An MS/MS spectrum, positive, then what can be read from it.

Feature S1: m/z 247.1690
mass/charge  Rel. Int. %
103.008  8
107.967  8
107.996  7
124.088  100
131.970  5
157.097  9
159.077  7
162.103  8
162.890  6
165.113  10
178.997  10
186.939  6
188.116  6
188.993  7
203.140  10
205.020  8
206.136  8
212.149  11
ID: The ion is C16H23O2+. It comes off at 8.3 min.

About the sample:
Acquired on: maXis
Run type: blank
Project: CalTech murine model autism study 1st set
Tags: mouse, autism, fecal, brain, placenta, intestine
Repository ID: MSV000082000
